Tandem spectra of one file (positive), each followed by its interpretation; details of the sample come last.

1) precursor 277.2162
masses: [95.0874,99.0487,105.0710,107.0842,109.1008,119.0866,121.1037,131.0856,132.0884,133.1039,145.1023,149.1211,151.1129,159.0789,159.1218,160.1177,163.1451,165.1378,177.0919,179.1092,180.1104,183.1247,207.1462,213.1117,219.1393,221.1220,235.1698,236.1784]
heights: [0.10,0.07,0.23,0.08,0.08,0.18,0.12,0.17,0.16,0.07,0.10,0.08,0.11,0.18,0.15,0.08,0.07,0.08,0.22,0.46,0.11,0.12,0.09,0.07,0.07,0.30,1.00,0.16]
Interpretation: Composition C18H29O2+; not identified further. (p = 0.99). tR 374 s.
Ranked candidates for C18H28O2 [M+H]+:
- Bolandiol, CC12CCC3C4CCC(O)C=C4CCC3C1CCC2O (0.10)
- 19-Nor-5-androstenediol, CC12CCC3C4CCC(O)CC4=CCC3C1CCC2O (0.03)
- not listed (0.87)
Peaks:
- 236.1784: C15H24O2+•
- 235.1698: C15H23O2+ loss of C3H6
- 219.1393: C14H19O2+ loss of C4H10
- 177.0919: C11H13O2+
- 151.1129: C10H15O+
- 145.1023: C11H13+
- 131.0856: C10H11+
- 119.0866: C9H11+
- 109.1008: C8H13+
- 105.0710: C8H9+

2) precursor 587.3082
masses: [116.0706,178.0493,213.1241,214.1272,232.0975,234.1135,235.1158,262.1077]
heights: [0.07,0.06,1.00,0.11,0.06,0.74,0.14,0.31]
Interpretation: Composition C30H43N4O8+; not identified further. Another ion of the same compound would help confirm this. (p = 0.95). tR 240 s.
Peaks:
- 262.1077: C14H16NO4+
- 234.1135: C13H16NO3+
- 232.0975: C13H14NO3+
- 213.1241: C10H17N2O3+
- 116.0706: C5H10NO2+

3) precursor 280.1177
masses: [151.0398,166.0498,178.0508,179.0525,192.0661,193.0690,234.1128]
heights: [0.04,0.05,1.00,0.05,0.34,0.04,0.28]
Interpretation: Likely formula C14H17NO5 ([M+H]+, ion C14H18NO5+). Likely class: Carboxylic acids and derivatives. (p = 1.00). tR 215 s.
Ranked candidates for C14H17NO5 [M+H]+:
- CC(C)CC(C(=O)O)N1Cc2c(O)cc(O)cc2C1=O (in silico) (0.22)
- not listed (0.78)
Peaks:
- 234.1128: C13H16NO3+ loss of CH2O2
- 192.0661: C10H10NO3+ loss of C4H8O2
- 178.0508: C9H8NO3+
- 166.0498: C8H8NO3+
- 151.0398: C8H7O3+

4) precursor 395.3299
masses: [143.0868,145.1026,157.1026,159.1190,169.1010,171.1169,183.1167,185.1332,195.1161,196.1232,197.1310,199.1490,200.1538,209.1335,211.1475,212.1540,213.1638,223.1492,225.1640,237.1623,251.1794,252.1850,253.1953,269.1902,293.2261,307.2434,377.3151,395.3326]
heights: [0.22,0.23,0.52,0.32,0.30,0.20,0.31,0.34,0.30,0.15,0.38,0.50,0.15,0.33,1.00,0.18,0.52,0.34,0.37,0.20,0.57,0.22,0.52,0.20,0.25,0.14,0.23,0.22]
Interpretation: Composition C28H43O+; not identified further. Likely class: Steroids and steroid derivatives. (p = 1.00). tR 483 s.
Ranked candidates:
- Cerevisterol, CC(C)C(C)C=CC(C)C1CCC2C3=CC(O)C4(O)CC(O)CCC4(C)C3CCC21C as [M+H-2H2O]+ (0.21)
- ergosta-5,7,22,24(28)-tetraen-3beta-ol, C=C(C=CC(C)C1CCC2C3=CC=C4CC(O)CCC4(C)C3CCC21C)C(C)C as [M+H]+ (0.14)
- 2beta,3beta,12alpha-trihydroxyergosta-7,22-diene, CC(C)C(C)C=CC(C)C1CCC2C3=CCC4CC(O)C(O)CC4(C)C3CC(O)C21C as [M+H-2H2O]+ (0.06)
- not listed (0.59)
Peaks:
- 395.3326: precursor
- 307.2434: C23H31+ loss of C5H12O
- 293.2261: C22H29+
- 269.1902: C19H25O+
- 253.1953: C19H25+
- 251.1794: C19H23+
- 225.1640: C17H21+
- 223.1492: C17H19+
- 213.1638: C16H21+
- 211.1475: C16H19+
- 209.1335: C16H17+
- 199.1490: C15H19+
- 185.1332: C14H17+
- 183.1167: C14H15+
- 171.1169: C13H15+
- 169.1010: C13H13+
- 157.1026: C12H13+
- 145.1026: C11H13+
- 143.0868: C11H11+

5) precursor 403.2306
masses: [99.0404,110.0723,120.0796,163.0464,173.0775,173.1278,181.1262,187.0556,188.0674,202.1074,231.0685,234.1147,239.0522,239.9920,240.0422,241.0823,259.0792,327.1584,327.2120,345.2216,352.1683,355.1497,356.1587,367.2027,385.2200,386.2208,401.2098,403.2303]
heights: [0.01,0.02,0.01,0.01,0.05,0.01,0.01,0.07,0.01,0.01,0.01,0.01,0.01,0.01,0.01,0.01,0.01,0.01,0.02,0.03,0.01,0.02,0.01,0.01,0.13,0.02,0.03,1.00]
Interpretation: C22H29F2N4O+ fits the precursor and fragments; [M+H]+ of C22H28F2N4O. Structure not assigned. tR 203 s.
Peaks:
- 403.2303: precursor
- 385.2200: C22H27F2N4+ loss of H2O
- 345.2216: C20H28FN3O+•
- 259.0792: C13H9F2N4+
- 241.0823: C16H11F2+
- 234.1147: C16H14N2+•
- 231.0685: C11H8FN4O+
- 181.1262: C6H15F2N4+

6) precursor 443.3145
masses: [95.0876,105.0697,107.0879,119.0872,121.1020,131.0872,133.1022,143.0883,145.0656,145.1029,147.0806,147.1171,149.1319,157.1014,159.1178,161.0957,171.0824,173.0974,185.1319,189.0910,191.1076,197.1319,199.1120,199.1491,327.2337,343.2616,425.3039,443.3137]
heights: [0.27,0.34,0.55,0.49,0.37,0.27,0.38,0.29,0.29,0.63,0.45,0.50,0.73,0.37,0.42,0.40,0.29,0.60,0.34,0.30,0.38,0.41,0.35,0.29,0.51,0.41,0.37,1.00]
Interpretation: Composition C28H43O4+; not identified further. Likely class: Steroids and steroid derivatives. (p = 1.00). tR 460 s.
Peaks:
- 443.3137: precursor
- 425.3039: C28H41O3+ loss of H2O
- 327.2337: C22H31O2+
- 199.1491: C15H19+
- 199.1120: C14H15O+
- 197.1319: C15H17+
- 191.1076: C12H15O2+
- 189.0910: C12H13O2+
- 185.1319: C14H17+
- 173.0974: C12H13O+
- 161.0957: C11H13O+
- 159.1178: C12H15+
- 157.1014: C12H13+
- 149.1319: C11H17+
- 147.1171: C11H15+
- 147.0806: C10H11O+
- 145.0656: C10H9O+
- 133.1022: C10H13+
- 121.1020: C9H13+
- 105.0697: C8H9+

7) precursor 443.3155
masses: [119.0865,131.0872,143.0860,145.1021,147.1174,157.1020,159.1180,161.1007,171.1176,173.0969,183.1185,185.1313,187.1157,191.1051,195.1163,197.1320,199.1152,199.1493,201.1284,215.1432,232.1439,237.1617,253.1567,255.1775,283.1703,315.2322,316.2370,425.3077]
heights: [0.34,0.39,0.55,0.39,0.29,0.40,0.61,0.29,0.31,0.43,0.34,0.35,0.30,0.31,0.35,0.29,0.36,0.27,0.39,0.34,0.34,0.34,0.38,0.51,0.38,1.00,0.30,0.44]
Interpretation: Composition C28H43O4+; not identified further. (p = 0.95). tR 412 s.
Peaks:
- 425.3077: C28H41O3+ loss of H2O
- 315.2322: C21H31O2+
- 283.1703: C19H23O2+
- 215.1432: C15H19O+
- 201.1284: C14H17O+
- 199.1493: C15H19+
- 197.1320: C15H17+
- 195.1163: C15H15+
- 183.1185: C14H15+
- 173.0969: C12H13O+
- 171.1176: C13H15+
- 159.1180: C12H15+
- 157.1020: C12H13+
- 147.1174: C11H15+
- 145.1021: C11H13+
- 143.0860: C11H11+
- 119.0865: C9H11+

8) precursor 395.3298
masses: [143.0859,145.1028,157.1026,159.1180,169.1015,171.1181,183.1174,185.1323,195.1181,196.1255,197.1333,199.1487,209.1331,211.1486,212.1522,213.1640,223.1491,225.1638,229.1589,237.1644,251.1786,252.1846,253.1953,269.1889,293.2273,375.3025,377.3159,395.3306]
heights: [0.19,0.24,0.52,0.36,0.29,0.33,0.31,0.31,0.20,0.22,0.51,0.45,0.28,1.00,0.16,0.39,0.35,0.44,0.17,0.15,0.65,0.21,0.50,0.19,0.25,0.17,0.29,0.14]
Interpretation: Composition C28H43O+; not identified further. Likely class: Steroids and steroid derivatives. (p = 1.00). tR 482 s.
Peaks:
- 395.3306: precursor
- 293.2273: C22H29+
- 253.1953: C19H25+
- 251.1786: C19H23+
- 237.1644: C18H21+
- 229.1589: C16H21O+
- 225.1638: C17H21+
- 223.1491: C17H19+
- 213.1640: C16H21+
- 211.1486: C16H19+
- 209.1331: C16H17+
- 199.1487: C15H19+
- 197.1333: C15H17+
- 196.1255: C15H16+•
- 195.1181: C15H15+
- 185.1323: C14H17+
- 183.1174: C14H15+
- 171.1181: C13H15+
- 169.1015: C13H13+
- 159.1180: C12H15+
- 157.1026: C12H13+
- 143.0859: C11H11+

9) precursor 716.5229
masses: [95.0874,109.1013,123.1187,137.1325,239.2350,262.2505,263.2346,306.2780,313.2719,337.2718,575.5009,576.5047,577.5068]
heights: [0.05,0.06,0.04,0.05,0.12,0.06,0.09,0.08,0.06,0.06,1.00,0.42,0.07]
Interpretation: Lipid: PE 34:2 (C39H74NO8P, [M+H]+). tR 514 s.
Peaks:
- 137.1325: C10H17+
- 109.1013: C8H13+

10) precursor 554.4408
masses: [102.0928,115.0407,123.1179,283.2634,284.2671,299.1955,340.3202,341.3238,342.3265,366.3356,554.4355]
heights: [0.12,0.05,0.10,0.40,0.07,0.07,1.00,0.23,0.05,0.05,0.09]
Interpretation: Composition C32H60NO6+; not identified further. Likely class: Fatty Acyls. (p = 0.96). tR 434 s.
Peaks:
- 366.3356: C23H44NO2+
- 340.3202: C21H42NO2+
- 283.2634: C18H35O2+
- 123.1179: C9H15+

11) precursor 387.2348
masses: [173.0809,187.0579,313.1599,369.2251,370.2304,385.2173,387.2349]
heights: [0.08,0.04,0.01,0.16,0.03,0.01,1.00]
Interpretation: Likely formula C18H36O7 ([M+Na]+, ion C18H36NaO7+). (p = 0.98). tR 226 s.
Ranked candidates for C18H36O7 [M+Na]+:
- [(2R,3R,4R,5S)-2,3,4,5,6-pentahydroxyhexyl] dodecanoate, CCCCCCCCCCCC(=O)OCC(O)C(O)C(O)C(O)CO (0.30)
- CCCCCCCCCCCC(=O)OC(CO)C(O)C(O)C(O)CO (0.17)
- CCCCCCCCCCCC(=O)OC(C(O)CO)C(O)C(O)CO (0.08)
- not listed (0.45)
Peaks:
- 387.2349: precursor
- 369.2251: C18H34NaO6+ loss of H2O
- 187.0579: C6H12NaO5+
- 173.0809: C8H13O4+

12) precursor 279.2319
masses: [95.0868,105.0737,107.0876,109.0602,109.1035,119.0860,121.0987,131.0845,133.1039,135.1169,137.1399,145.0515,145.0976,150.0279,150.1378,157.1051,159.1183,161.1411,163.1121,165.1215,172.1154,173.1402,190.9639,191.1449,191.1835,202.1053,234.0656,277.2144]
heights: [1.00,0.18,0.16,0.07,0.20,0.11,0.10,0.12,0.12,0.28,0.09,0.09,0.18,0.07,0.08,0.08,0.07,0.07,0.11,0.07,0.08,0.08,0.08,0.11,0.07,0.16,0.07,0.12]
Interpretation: Composition C18H31O2+; not identified further. (p = 0.99). tR 371 s.
Peaks:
- 191.1449: C13H19O+ loss of C5H12O
- 163.1121: C11H15O+
- 135.1169: C10H15+
- 119.0860: C9H11+
- 95.0868: C7H11+

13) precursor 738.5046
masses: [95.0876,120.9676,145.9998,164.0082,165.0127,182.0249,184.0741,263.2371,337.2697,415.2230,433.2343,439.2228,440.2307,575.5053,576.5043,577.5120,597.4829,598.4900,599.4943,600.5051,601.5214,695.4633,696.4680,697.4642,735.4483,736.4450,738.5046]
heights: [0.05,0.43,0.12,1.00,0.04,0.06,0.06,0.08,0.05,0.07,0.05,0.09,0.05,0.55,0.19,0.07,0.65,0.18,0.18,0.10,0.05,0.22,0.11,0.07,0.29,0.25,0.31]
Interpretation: Composition C39H74NNaO8P+; not identified further. Likely class: Glycerophospholipids. (p = 0.98). tR 475 s.
Peaks:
- 738.5046: precursor
- 695.4633: C37H69NaO8P+ loss of C2H5N
- 439.2228: C21H37NaO6P+
- 164.0082: C2H8NNaO4P+
- 145.9998: C4H5NO3P+

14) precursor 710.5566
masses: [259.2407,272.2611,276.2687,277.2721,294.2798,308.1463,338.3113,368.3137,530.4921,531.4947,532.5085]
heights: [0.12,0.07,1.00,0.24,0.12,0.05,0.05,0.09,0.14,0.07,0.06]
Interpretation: Composition C41H76NO8+; not identified further. Likely class: Sphingolipids. (p = 0.99). tR 528 s.
Peaks:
- 532.5085: C35H66NO2+
- 294.2798: C19H36NO+
- 276.2687: C19H34N+
- 272.2611: C16H34NO2+

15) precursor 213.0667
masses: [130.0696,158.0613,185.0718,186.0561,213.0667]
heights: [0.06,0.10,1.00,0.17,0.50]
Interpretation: 2-Amino-3H-phenoxazin-3-one, C12H8N2O2, [M+H]+, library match (level 2). SMILES Nc1cc2nc3ccccc3oc-2cc1=O. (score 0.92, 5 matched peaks). tR 236 s.
Peaks:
- 213.0667: precursor
- 186.0561: C11H8NO2+ loss of HCN
- 185.0718: C11H9N2O+ loss of CO
- 158.0613: C10H8NO+ loss of C2HNO

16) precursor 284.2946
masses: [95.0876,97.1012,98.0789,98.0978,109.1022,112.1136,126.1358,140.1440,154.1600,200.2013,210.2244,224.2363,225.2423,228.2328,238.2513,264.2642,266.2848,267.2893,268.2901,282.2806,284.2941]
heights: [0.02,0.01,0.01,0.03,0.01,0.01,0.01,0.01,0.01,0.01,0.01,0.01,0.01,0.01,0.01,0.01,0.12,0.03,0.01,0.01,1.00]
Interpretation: Likely formula C18H37NO ([M+H]+, ion C18H38NO+). (p = 0.95). tR 506 s.
Ranked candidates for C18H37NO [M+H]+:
- N-octadecylidenehydroxylamine, CCCCCCCCCCCCCCCCCC=NO (0.32)
- N-octadecan-2-ylidenehydroxylamine, CCCCCCCCCCCCCCCCC(C)=NO (0.13)
- not listed (0.55)
Peaks:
- 284.2941: precursor
- 266.2848: C18H36N+ loss of H2O
- 228.2328: C14H30NO+ loss of C4H8
- 200.2013: C12H26NO+ loss of C6H12
- 154.1600: C10H20N+
- 140.1440: C9H18N+
- 112.1136: C7H14N+
- 109.1022: C8H13+
- 98.0978: C6H12N+
- 97.1012: C7H13+

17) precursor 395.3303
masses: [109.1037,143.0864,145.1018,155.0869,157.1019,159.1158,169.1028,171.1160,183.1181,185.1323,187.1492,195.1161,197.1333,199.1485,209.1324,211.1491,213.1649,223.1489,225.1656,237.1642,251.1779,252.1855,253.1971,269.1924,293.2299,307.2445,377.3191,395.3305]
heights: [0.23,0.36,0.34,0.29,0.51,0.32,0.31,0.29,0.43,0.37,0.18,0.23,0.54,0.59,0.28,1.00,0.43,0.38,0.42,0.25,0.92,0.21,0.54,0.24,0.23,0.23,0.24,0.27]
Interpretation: Composition C28H43O+; not identified further. Likely class: Steroids and steroid derivatives. (p = 1.00). tR 430 s.
Ranked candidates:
- Cerevisterol, CC(C)C(C)C=CC(C)C1CCC2C3=CC(O)C4(O)CC(O)CCC4(C)C3CCC21C as [M+H-2H2O]+ (0.16)
- ergosta-5,7,22,24(28)-tetraen-3beta-ol, C=C(C=CC(C)C1CCC2C3=CC=C4CC(O)CCC4(C)C3CCC21C)C(C)C as [M+H]+ (0.14)
- 2beta,3beta,12alpha-trihydroxyergosta-7,22-diene, CC(C)C(C)C=CC(C)C1CCC2C3=CCC4CC(O)C(O)CC4(C)C3CC(O)C21C as [M+H-2H2O]+ (0.06)
- not listed (0.64)
Peaks:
- 395.3305: precursor
- 377.3191: C28H41+ loss of H2O
- 307.2445: C23H31+ loss of C5H12O
- 269.1924: C19H25O+
- 253.1971: C19H25+
- 237.1642: C18H21+
- 225.1656: C17H21+
- 223.1489: C17H19+
- 213.1649: C16H21+
- 211.1491: C16H19+
- 209.1324: C16H17+
- 199.1485: C15H19+
- 197.1333: C15H17+
- 187.1492: C14H19+
- 185.1323: C14H17+
- 183.1181: C14H15+
- 169.1028: C13H13+
- 157.1019: C12H13+
- 155.0869: C12H11+
- 145.1018: C11H13+
- 143.0864: C11H11+

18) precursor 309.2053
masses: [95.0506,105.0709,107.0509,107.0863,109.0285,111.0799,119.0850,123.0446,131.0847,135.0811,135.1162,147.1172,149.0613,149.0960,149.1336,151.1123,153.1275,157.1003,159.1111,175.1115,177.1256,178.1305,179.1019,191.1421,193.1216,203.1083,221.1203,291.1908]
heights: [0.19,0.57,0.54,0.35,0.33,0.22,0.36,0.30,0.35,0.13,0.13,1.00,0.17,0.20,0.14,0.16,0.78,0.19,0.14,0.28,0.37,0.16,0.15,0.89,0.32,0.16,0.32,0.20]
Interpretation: Composition C18H29O4+; not identified further. (p = 0.99). tR 321 s.
Peaks:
- 175.1115: C12H15O+
- 153.1275: C10H17O+
- 151.1123: C10H15O+
- 149.1336: C11H17+
- 149.0960: C10H13O+
- 149.0613: C9H9O2+
- 147.1172: C11H15+
- 135.1162: C10H15+
- 135.0811: C9H11O+
- 123.0446: C7H7O2+
- 119.0850: C9H11+
- 111.0799: C7H11O+
- 109.0285: C6H5O2+
- 107.0863: C8H11+
- 105.0709: C8H9+

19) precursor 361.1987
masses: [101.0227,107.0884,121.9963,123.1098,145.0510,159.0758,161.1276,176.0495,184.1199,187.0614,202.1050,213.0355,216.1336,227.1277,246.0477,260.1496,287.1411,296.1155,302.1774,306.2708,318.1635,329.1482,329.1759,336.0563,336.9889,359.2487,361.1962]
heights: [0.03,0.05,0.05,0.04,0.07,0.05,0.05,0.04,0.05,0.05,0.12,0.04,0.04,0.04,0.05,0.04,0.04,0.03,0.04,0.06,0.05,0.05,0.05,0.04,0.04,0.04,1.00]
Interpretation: Unknown. tR 311 s.

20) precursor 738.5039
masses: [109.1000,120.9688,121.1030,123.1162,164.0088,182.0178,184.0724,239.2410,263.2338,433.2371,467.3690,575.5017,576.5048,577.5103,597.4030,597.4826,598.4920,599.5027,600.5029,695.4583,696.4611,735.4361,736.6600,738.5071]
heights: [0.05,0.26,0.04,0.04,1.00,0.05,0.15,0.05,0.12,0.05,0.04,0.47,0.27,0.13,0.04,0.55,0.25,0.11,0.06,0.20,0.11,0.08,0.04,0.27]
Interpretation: Composition C39H74NNaO8P+; not identified further. Likely class: Glycerophospholipids. (p = 0.98). tR 477 s.
Peaks:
- 738.5071: precursor
- 696.4611: C36H68NNaO8P+ loss of C3H6
- 600.5029: C38H66NO4+
- 599.5027: C37H68NaO4+
- 598.4920: C33H70NNaO4P+
- 467.3690: C28H52O3P+
- 263.2338: C16H32NaO+
- 164.0088: C2H8NNaO4P+
- 123.1162: C9H15+
- 120.9688: C2H2O4P+

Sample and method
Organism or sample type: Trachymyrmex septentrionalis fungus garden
Mass spectrometer: maXis
Method: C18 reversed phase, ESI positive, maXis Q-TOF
Material: fungus garden
Extract: dichloromethane:methanol 2:1
Dataset: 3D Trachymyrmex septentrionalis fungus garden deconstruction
